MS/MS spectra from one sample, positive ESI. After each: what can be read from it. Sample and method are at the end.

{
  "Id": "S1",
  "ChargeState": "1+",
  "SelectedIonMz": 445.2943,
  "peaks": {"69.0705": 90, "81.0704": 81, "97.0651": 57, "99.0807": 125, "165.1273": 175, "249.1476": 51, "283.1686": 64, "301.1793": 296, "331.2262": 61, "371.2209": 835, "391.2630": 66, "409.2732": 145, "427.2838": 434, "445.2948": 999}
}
Ion formula C27H41O5+; adduct and structure open. Class: Steroids and steroid derivatives. Eluted at 250 s.
Assigned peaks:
69.0705 C5H9+
81.0704 C6H9+
97.0651 C6H9O+
99.0807 C6H11O+
165.1273 C11H17O+
249.1476 C15H21O3+
283.1686 C19H23O2+
301.1793 C19H25O3+
331.2262 C21H31O3+
371.2209 C23H31O4+ loss of C4H10O
391.2630 C27H35O2+ loss of 3 H2O
409.2732 C27H37O3+ loss of 2 H2O
427.2838 C27H39O4+ loss of H2O
445.2948 precursor

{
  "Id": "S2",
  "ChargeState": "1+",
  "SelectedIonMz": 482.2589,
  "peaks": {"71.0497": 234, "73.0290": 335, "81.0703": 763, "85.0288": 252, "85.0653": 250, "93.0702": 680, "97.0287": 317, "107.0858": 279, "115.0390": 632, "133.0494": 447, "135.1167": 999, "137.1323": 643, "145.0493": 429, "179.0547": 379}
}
C21H40NO11+; most likely C21H36O11 as [M+NH4]+. No structure assigned. Eluted at 251 s.
Assigned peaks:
71.0497 C4H7O+
73.0290 C3H5O2+
81.0703 C6H9+
85.0288 C4H5O2+
85.0653 C5H9O+
93.0702 C7H9+
97.0287 C5H5O2+
107.0858 C8H11+
115.0390 C5H7O3+
133.0494 C5H9O4+
135.1167 C10H15+
137.1323 C10H17+
145.0493 C6H9O4+
179.0547 C6H11O6+

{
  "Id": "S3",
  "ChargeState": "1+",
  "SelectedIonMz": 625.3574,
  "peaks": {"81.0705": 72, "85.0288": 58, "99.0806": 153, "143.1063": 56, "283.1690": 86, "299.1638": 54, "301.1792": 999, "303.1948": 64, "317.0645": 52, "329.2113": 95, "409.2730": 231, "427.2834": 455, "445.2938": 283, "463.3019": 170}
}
C33H54O12, [M+H-H2O]+, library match (level 2). SMILES C(O)C1OC(OC(C)(C)CCC(O)C(C)(O)C2CCC3(O)C4=CC(=O)C5CC(O)C(O)CC5(C)C4CCC23C)C(O)C(O)C1O Stereochemistry is not determined. Compound class: Lipids and lipid-like molecules / Steroids and steroid derivatives. Eluted at 251 s.
Assigned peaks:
81.0705 C6H9+
99.0806 C6H11O+
143.1063 C8H15O2+
283.1690 C19H23O2+
299.1638 C19H23O3+
301.1792 C19H25O3+
303.1948 C19H27O3+
329.2113 C21H29O3+
427.2834 C27H39O4+
445.2938 C27H41O5+

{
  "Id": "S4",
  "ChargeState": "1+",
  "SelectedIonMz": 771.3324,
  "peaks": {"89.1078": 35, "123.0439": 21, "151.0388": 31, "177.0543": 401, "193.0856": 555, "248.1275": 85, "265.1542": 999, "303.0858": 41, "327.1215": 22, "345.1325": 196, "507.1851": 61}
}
No confident match or formula. Eluted at 251 s.

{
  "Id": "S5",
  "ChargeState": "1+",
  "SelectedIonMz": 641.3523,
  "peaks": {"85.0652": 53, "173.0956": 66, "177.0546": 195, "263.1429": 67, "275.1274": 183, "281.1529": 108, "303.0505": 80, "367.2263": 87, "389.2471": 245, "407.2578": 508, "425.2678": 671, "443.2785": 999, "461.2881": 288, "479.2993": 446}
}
Ion formula C33H53O12+; adduct and structure open. Class: Steroids and steroid derivatives. Eluted at 251 s.
Assigned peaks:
85.0652 C5H9O+
173.0956 C12H13O+
177.0546 C10H9O3+
263.1429 C19H19O+
275.1274 C16H19O4+
281.1529 C19H21O2+
303.0505 C15H11O7+
443.2785 C27H39O5+
479.2993 C27H43O7+

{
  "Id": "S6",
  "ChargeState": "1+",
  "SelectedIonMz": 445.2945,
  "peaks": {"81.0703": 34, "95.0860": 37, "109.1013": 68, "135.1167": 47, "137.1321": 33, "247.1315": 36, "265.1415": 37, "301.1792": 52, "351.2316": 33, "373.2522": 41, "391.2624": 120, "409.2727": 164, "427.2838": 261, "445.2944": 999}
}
Ion formula C27H41O5+; adduct and structure open. Eluted at 252 s.
Assigned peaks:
81.0703 C6H9+
95.0860 C7H11+
109.1013 C8H13+
135.1167 C10H15+
137.1321 C10H17+
301.1792 C19H25O3+
351.2316 C24H31O2+ loss of C3H10O3
373.2522 C27H33O+ loss of H8O4
391.2624 C27H35O2+ loss of 3 H2O
409.2727 C27H37O3+ loss of 2 H2O
427.2838 C27H39O4+ loss of H2O
445.2944 precursor

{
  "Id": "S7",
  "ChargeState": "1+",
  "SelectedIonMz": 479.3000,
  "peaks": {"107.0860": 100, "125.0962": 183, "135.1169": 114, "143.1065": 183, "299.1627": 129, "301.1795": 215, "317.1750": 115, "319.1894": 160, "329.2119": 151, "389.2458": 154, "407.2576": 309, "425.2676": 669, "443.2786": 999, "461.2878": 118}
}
Ion formula C27H43O7+; adduct and structure open. Class: Steroids and steroid derivatives. Eluted at 252 s.
Assigned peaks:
107.0860 C8H11+
125.0962 C8H13O+
135.1169 C10H15+
143.1065 C8H15O2+
301.1795 C19H25O3+
317.1750 C19H25O4+
319.1894 C19H27O4+
329.2119 C21H29O3+
407.2576 C27H35O3+ loss of H8O4
425.2676 C27H37O4+ loss of 3 H2O
443.2786 C27H39O5+ loss of 2 H2O

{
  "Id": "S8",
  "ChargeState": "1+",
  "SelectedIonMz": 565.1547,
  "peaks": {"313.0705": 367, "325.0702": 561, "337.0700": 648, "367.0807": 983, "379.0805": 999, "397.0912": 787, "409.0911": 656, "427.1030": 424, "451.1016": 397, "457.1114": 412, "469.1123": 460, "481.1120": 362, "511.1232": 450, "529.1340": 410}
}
[M+H]+ of Schaftoside (C26H28O14); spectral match. O=c1cc(-c2ccc(O)cc2)oc2c(C3OCC(O)C(O)C3O)c(O)c(C3OC(CO)C(O)C(O)C3O)c(O)c12 The spectrum does not separate it from Isoschaftoside (O=c1cc(-c2ccc(O)cc2)oc2c(C3OC(CO)C(O)C(O)C3O)c(O)c(C3OCC(O)C(O)C3O)c(O)c12). (Phenylpropanoids and polyketides / Flavonoids). Eluted at 253 s.
Assigned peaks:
325.0702 C18H13O6+
337.0700 C19H13O6+
367.0807 C20H15O7+
397.0912 C21H17O8+
427.1030 C22H19O9+
451.1016 C24H19O9+
457.1114 C23H21O10+
469.1123 C24H21O10+ loss of C2H8O4
481.1120 C25H21O10+ loss of CH8O4
511.1232 C26H23O11+ loss of 3 H2O
529.1340 C26H25O12+ loss of 2 H2O

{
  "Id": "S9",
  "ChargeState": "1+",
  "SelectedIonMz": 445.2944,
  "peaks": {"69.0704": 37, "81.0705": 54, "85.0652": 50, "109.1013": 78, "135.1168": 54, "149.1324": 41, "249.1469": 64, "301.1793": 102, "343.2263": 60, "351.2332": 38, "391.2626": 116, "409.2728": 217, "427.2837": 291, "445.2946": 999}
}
Ion formula C27H41O5+; adduct and structure open. Class: Steroids and steroid derivatives. Eluted at 253 s.
Assigned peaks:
69.0704 C5H9+
81.0705 C6H9+
85.0652 C5H9O+
109.1013 C8H13+
135.1168 C10H15+
149.1324 C11H17+
301.1793 C19H25O3+
343.2263 C22H31O3+
391.2626 C27H35O2+ loss of 3 H2O
409.2728 C27H37O3+ loss of 2 H2O
427.2837 C27H39O4+ loss of H2O
445.2946 precursor

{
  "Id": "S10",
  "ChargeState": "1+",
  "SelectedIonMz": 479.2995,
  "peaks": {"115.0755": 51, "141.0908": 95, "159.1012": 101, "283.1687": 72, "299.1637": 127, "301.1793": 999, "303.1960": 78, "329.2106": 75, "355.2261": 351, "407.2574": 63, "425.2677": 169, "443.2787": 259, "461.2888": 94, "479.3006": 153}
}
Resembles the [M+H-H2O]+ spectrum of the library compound (CC(CC(O)C(C)(O)C1CCC2(O)C3=CC(=O)C4CC(O)C(O)CC4(C)C3CCC12C)C(C)(O)CO, m/z 493.3160); the precursor differs by -CH2. Ion formula C27H43O7+. The scaffold is a hypothesis. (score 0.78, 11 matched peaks) Co-elutes with S5, which gives this ion as a fragment: possibly formed in the source. Eluted at 254 s.
Assigned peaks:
115.0755 C6H11O2+
141.0908 C8H13O2+
159.1012 C8H15O3+
301.1793 C19H25O3+
303.1960 C19H27O3+
329.2106 C21H29O3+
407.2574 C27H35O3+ loss of H8O4
425.2677 C27H37O4+ loss of 3 H2O
443.2787 C27H39O5+ loss of 2 H2O
461.2888 C27H41O6+ loss of H2O
479.3006 precursor

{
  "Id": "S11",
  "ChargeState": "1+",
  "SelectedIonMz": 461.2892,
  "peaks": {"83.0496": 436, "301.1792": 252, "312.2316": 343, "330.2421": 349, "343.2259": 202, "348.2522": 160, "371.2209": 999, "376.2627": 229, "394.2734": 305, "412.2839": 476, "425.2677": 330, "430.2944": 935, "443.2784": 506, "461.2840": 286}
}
Ion formula C27H41O6+; adduct and structure open. Class: Steroids and steroid derivatives. Eluted at 254 s.
Assigned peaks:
83.0496 C5H7O+
301.1792 C19H25O3+
343.2259 C22H31O3+
371.2209 C23H31O4+ loss of C4H10O2
425.2677 C27H37O4+ loss of 2 H2O
443.2784 C27H39O5+ loss of H2O

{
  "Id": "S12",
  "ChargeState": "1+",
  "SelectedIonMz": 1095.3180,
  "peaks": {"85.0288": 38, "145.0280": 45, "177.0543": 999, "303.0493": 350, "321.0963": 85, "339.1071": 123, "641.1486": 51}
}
C49H59O28+; most likely C49H58O28 as [M+H]+. No structure assigned. Class: Flavonoids. Eluted at 255 s.
Assigned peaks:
145.0280 C9H5O2+
177.0543 C10H9O3+
303.0493 C15H11O7+
321.0963 C16H17O7+
339.1071 C16H19O8+
641.1486 C31H29O15+

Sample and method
Organism: Sarcococca ruscifolia
Mass spectrometer: Orbitrap Fusion
Material: stem
Setting: botanical garden, adult live plants
Study: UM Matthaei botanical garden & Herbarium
